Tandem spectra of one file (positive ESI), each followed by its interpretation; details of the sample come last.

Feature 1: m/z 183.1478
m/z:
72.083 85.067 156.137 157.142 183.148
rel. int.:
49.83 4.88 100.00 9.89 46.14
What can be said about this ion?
Likely formula C10H18N2O ([M+H]+, ion C10H19N2O+). tR 1.5 min.
Candidates, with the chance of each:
  8% N-(1-cyano-2-methylpropyl)-3-methylbutanamide, CC(C)CC(=O)NC(C#N)C(C)C as [M+H]+
  4% Valrocemide, CCCC(CCC)C(=O)NCC(N)=O as [M+H-H2O]+
  4% N-(1-cyano-2-methylpropyl)-2,2-dimethylpropanamide, CC(C)C(C#N)NC(=O)C(C)(C)C as [M+H]+
  84% something else
Peak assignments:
  156.137 C9H18NO+ (loss of HCN)
  183.148 C10H19N2O+ (precursor)

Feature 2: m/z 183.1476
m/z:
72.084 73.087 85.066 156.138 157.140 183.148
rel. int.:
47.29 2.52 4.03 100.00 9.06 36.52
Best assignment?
Likely formula C10H18N2O ([M+H]+, ion C10H19N2O+). tR 1.6 min.
Candidates, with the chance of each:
  8% N-(1-cyano-2-methylpropyl)-3-methylbutanamide, CC(C)CC(=O)NC(C#N)C(C)C as [M+H]+
  4% Valrocemide, CCCC(CCC)C(=O)NCC(N)=O as [M+H-H2O]+
  4% N-(1-cyano-2-methylpropyl)-2,2-dimethylpropanamide, CC(C)C(C#N)NC(=O)C(C)(C)C as [M+H]+
  84% something else
Peak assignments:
  85.066 C5H9O+ (loss of C5H10N2)
  156.138 C9H18NO+ (loss of HCN)
  183.148 C10H19N2O+ (precursor)

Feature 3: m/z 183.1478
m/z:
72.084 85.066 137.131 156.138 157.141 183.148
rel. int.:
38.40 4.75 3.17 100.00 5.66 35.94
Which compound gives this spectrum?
Likely formula C10H18N2O ([M+H]+, ion C10H19N2O+). tR 1.4 min.
Candidates, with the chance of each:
  8% N-(1-cyano-2-methylpropyl)-3-methylbutanamide, CC(C)CC(=O)NC(C#N)C(C)C as [M+H]+
  4% Valrocemide, CCCC(CCC)C(=O)NCC(N)=O as [M+H-H2O]+
  4% N-(1-cyano-2-methylpropyl)-2,2-dimethylpropanamide, CC(C)C(C#N)NC(=O)C(C)(C)C as [M+H]+
  84% something else
Peak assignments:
  85.066 C5H9O+ (loss of C5H10N2)
  156.138 C9H18NO+ (loss of HCN)
  183.148 C10H19N2O+ (precursor)

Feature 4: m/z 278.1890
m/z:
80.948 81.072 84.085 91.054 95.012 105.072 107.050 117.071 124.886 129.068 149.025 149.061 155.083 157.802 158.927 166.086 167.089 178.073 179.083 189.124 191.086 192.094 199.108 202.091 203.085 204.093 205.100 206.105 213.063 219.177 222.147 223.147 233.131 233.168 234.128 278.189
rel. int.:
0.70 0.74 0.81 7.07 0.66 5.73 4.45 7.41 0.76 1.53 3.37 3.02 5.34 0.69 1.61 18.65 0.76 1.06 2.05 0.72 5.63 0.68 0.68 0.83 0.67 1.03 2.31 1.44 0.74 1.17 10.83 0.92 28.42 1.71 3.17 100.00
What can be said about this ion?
The ion is C20H24N+. Class: Dibenzocycloheptenes. tR 1.5 min.
Peak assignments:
  91.054 C7H7+ (loss of C13H17N)
  117.071 C9H9+ (loss of C11H15N)
  129.068 C10H9+ (loss of C10H15N)
  155.083 C12H11+ (loss of C8H13N)
  191.086 C15H11+ (loss of C5H13N)
  205.100 C16H13+ (loss of C4H11N)
  233.131 C18H17+ (loss of C2H7N)
  234.128 C17H16N+ (loss of C3H8)
  278.189 C20H24N+ (precursor)

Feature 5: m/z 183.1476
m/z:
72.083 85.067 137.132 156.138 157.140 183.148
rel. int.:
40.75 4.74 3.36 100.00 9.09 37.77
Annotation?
Likely formula C10H18N2O ([M+H]+, ion C10H19N2O+). tR 1.4 min.
Candidates, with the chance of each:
  8% N-(1-cyano-2-methylpropyl)-3-methylbutanamide, CC(C)CC(=O)NC(C#N)C(C)C as [M+H]+
  4% Valrocemide, CCCC(CCC)C(=O)NCC(N)=O as [M+H-H2O]+
  4% N-(1-cyano-2-methylpropyl)-2,2-dimethylpropanamide, CC(C)C(C#N)NC(=O)C(C)(C)C as [M+H]+
  84% something else
Peak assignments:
  156.138 C9H18NO+ (loss of HCN)
  183.148 C10H19N2O+ (precursor)

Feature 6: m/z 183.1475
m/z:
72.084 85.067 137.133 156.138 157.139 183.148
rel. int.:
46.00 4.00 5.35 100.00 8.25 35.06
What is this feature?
Likely formula C10H18N2O ([M+H]+, ion C10H19N2O+). tR 1.5 min.
Candidates, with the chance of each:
  8% N-(1-cyano-2-methylpropyl)-3-methylbutanamide, CC(C)CC(=O)NC(C#N)C(C)C as [M+H]+
  4% Valrocemide, CCCC(CCC)C(=O)NCC(N)=O as [M+H-H2O]+
  4% N-(1-cyano-2-methylpropyl)-2,2-dimethylpropanamide, CC(C)C(C#N)NC(=O)C(C)(C)C as [M+H]+
  84% something else
Peak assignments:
  156.138 C9H18NO+ (loss of HCN)
  183.148 C10H19N2O+ (precursor)

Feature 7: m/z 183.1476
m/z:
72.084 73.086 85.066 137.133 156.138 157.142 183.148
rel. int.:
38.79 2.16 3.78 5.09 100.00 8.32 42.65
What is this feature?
Likely formula C10H18N2O ([M+H]+, ion C10H19N2O+). tR 1.4 min.
Candidates, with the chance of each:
  8% N-(1-cyano-2-methylpropyl)-3-methylbutanamide, CC(C)CC(=O)NC(C#N)C(C)C as [M+H]+
  4% Valrocemide, CCCC(CCC)C(=O)NCC(N)=O as [M+H-H2O]+
  4% N-(1-cyano-2-methylpropyl)-2,2-dimethylpropanamide, CC(C)C(C#N)NC(=O)C(C)(C)C as [M+H]+
  84% something else
Peak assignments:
  156.138 C9H18NO+ (loss of HCN)
  183.148 C10H19N2O+ (precursor)

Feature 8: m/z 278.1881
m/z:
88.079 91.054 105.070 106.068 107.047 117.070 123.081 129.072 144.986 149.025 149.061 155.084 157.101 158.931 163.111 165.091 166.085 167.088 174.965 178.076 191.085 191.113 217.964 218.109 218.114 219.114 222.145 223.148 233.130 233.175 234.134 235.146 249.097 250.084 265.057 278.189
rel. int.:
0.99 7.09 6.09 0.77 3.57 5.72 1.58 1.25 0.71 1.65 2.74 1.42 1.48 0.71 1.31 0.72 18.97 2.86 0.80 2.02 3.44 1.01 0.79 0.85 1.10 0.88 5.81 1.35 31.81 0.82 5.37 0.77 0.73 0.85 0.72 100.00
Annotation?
The ion is C20H24N+. Class: Dibenzocycloheptenes. tR 1.5 min.
Peak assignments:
  91.054 C7H7+ (loss of C13H17N)
  105.070 C8H9+ (loss of C12H15N)
  117.070 C9H9+ (loss of C11H15N)
  155.084 C12H11+ (loss of C8H13N)
  157.101 C12H13+ (loss of C8H11N)
  191.085 C15H11+ (loss of C5H13N)
  233.130 C18H17+ (loss of C2H7N)
  278.189 C20H24N+ (precursor)

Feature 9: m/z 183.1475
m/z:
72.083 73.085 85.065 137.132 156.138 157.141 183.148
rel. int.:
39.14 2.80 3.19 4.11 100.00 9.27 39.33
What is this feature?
Likely formula C10H18N2O ([M+H]+, ion C10H19N2O+). tR 1.5 min.
Candidates, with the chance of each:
  8% N-(1-cyano-2-methylpropyl)-3-methylbutanamide, CC(C)CC(=O)NC(C#N)C(C)C as [M+H]+
  4% Valrocemide, CCCC(CCC)C(=O)NCC(N)=O as [M+H-H2O]+
  4% N-(1-cyano-2-methylpropyl)-2,2-dimethylpropanamide, CC(C)C(C#N)NC(=O)C(C)(C)C as [M+H]+
  84% something else
Peak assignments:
  156.138 C9H18NO+ (loss of HCN)
  183.148 C10H19N2O+ (precursor)

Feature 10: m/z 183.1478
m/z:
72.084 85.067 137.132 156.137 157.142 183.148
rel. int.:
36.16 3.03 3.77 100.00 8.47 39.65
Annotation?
Likely formula C10H18N2O ([M+H]+, ion C10H19N2O+). tR 1.5 min.
Candidates, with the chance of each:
  8% N-(1-cyano-2-methylpropyl)-3-methylbutanamide, CC(C)CC(=O)NC(C#N)C(C)C as [M+H]+
  4% Valrocemide, CCCC(CCC)C(=O)NCC(N)=O as [M+H-H2O]+
  4% N-(1-cyano-2-methylpropyl)-2,2-dimethylpropanamide, CC(C)C(C#N)NC(=O)C(C)(C)C as [M+H]+
  84% something else
Peak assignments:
  156.137 C9H18NO+ (loss of HCN)
  183.148 C10H19N2O+ (precursor)

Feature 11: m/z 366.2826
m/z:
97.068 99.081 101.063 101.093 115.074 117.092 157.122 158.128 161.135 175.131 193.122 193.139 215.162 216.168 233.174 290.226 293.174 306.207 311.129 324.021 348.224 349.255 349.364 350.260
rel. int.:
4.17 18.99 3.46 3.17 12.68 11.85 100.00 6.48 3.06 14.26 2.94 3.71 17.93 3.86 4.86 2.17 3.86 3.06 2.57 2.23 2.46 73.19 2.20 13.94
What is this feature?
Likely formula C18H36O6 ([M+NH4]+, ion C18H40NO6+). tR 1.4 min.
Candidates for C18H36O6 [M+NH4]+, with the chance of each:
  8% CC1COC(C)COC(C)COC(C)COC(C)COC(C)CO1
  4% 1,5,9,13,17,21-hexaoxacyclotetracosane, C1COCCCOCCCOCCCOCCCOCCCOC1
  3% C=CCOCC(C)OCC(C)OCC(C)OCC(C)OCC(C)O
  85% something else
Peak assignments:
  99.081 C6H11O+
  115.074 C6H11O2+
  117.092 C6H13O2+
  157.122 C9H17O2+
  175.131 C9H19O3+ (loss of C9H21NO3)
  233.174 C12H25O4+ (loss of C6H15NO2)
  349.255 C18H37O6+ (loss of NH3)

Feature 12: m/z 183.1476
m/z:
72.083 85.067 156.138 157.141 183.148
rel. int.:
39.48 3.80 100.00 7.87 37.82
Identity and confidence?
Likely formula C10H18N2O ([M+H]+, ion C10H19N2O+). tR 1.6 min.
Candidates, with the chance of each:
  8% N-(1-cyano-2-methylpropyl)-3-methylbutanamide, CC(C)CC(=O)NC(C#N)C(C)C as [M+H]+
  4% Valrocemide, CCCC(CCC)C(=O)NCC(N)=O as [M+H-H2O]+
  4% N-(1-cyano-2-methylpropyl)-2,2-dimethylpropanamide, CC(C)C(C#N)NC(=O)C(C)(C)C as [M+H]+
  84% something else
Peak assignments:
  156.138 C9H18NO+ (loss of HCN)
  183.148 C10H19N2O+ (precursor)

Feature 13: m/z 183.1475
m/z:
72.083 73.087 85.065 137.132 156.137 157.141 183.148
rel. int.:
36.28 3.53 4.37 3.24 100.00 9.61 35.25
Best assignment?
Likely formula C10H18N2O ([M+H]+, ion C10H19N2O+). tR 1.5 min.
Candidates, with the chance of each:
  8% N-(1-cyano-2-methylpropyl)-3-methylbutanamide, CC(C)CC(=O)NC(C#N)C(C)C as [M+H]+
  4% Valrocemide, CCCC(CCC)C(=O)NCC(N)=O as [M+H-H2O]+
  4% N-(1-cyano-2-methylpropyl)-2,2-dimethylpropanamide, CC(C)C(C#N)NC(=O)C(C)(C)C as [M+H]+
  84% something else
Peak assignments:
  85.065 C5H9O+ (loss of C5H10N2)
  156.137 C9H18NO+ (loss of HCN)
  183.148 C10H19N2O+ (precursor)

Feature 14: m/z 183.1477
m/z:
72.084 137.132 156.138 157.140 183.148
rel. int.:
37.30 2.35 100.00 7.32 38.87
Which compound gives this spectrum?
Likely formula C10H18N2O ([M+H]+, ion C10H19N2O+). tR 1.5 min.
Candidates, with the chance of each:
  8% N-(1-cyano-2-methylpropyl)-3-methylbutanamide, CC(C)CC(=O)NC(C#N)C(C)C as [M+H]+
  4% Valrocemide, CCCC(CCC)C(=O)NCC(N)=O as [M+H-H2O]+
  4% N-(1-cyano-2-methylpropyl)-2,2-dimethylpropanamide, CC(C)C(C#N)NC(=O)C(C)(C)C as [M+H]+
  84% something else
Peak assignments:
  156.138 C9H18NO+ (loss of HCN)
  183.148 C10H19N2O+ (precursor)

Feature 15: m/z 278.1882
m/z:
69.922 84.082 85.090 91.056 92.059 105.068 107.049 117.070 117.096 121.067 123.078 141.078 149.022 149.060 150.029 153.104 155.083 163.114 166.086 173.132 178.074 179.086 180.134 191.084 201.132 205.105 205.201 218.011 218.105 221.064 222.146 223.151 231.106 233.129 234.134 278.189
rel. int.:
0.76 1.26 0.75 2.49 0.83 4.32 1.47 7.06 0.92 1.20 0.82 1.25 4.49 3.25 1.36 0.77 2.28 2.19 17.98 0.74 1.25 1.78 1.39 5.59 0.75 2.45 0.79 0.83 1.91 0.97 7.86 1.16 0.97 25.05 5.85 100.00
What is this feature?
The ion is C20H24N+. Class: Dibenzocycloheptenes. tR 1.6 min.
Peak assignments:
  84.082 C5H10N+ (loss of C15H14)
  91.056 C7H7+ (loss of C13H17N)
  105.068 C8H9+ (loss of C12H15N)
  117.070 C9H9+ (loss of C11H15N)
  179.086 C14H11+ (loss of C6H13N)
  191.084 C15H11+ (loss of C5H13N)
  233.129 C18H17+ (loss of C2H7N)
  278.189 C20H24N+ (precursor)

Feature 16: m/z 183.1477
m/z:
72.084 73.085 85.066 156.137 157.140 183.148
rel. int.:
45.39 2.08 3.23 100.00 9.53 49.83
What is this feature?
Likely formula C10H18N2O ([M+H]+, ion C10H19N2O+). tR 1.5 min.
Candidates, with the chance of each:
  8% N-(1-cyano-2-methylpropyl)-3-methylbutanamide, CC(C)CC(=O)NC(C#N)C(C)C as [M+H]+
  4% Valrocemide, CCCC(CCC)C(=O)NCC(N)=O as [M+H-H2O]+
  4% N-(1-cyano-2-methylpropyl)-2,2-dimethylpropanamide, CC(C)C(C#N)NC(=O)C(C)(C)C as [M+H]+
  84% something else
Peak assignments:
  156.137 C9H18NO+ (loss of HCN)
  183.148 C10H19N2O+ (precursor)

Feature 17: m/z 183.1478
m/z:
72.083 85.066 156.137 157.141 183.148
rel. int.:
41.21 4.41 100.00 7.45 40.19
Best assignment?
Likely formula C10H18N2O ([M+H]+, ion C10H19N2O+). tR 1.6 min.
Candidates, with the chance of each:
  8% N-(1-cyano-2-methylpropyl)-3-methylbutanamide, CC(C)CC(=O)NC(C#N)C(C)C as [M+H]+
  4% Valrocemide, CCCC(CCC)C(=O)NCC(N)=O as [M+H-H2O]+
  4% N-(1-cyano-2-methylpropyl)-2,2-dimethylpropanamide, CC(C)C(C#N)NC(=O)C(C)(C)C as [M+H]+
  84% something else
Peak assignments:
  85.066 C5H9O+ (loss of C5H10N2)
  156.137 C9H18NO+ (loss of HCN)
  183.148 C10H19N2O+ (precursor)

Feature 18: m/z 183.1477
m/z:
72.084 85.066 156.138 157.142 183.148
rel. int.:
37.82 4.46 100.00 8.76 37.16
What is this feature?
Likely formula C10H18N2O ([M+H]+, ion C10H19N2O+). tR 1.5 min.
Candidates, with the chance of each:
  8% N-(1-cyano-2-methylpropyl)-3-methylbutanamide, CC(C)CC(=O)NC(C#N)C(C)C as [M+H]+
  4% Valrocemide, CCCC(CCC)C(=O)NCC(N)=O as [M+H-H2O]+
  4% N-(1-cyano-2-methylpropyl)-2,2-dimethylpropanamide, CC(C)C(C#N)NC(=O)C(C)(C)C as [M+H]+
  84% something else
Peak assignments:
  85.066 C5H9O+ (loss of C5H10N2)
  156.138 C9H18NO+ (loss of HCN)
  183.148 C10H19N2O+ (precursor)

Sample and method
Organism or sample type: Euphorbia fiherenensis
MS platform: Maxis II q-TOF
Preparation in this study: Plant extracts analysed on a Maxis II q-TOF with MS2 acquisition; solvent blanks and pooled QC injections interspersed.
Material: trunk
Title: Various plant parts
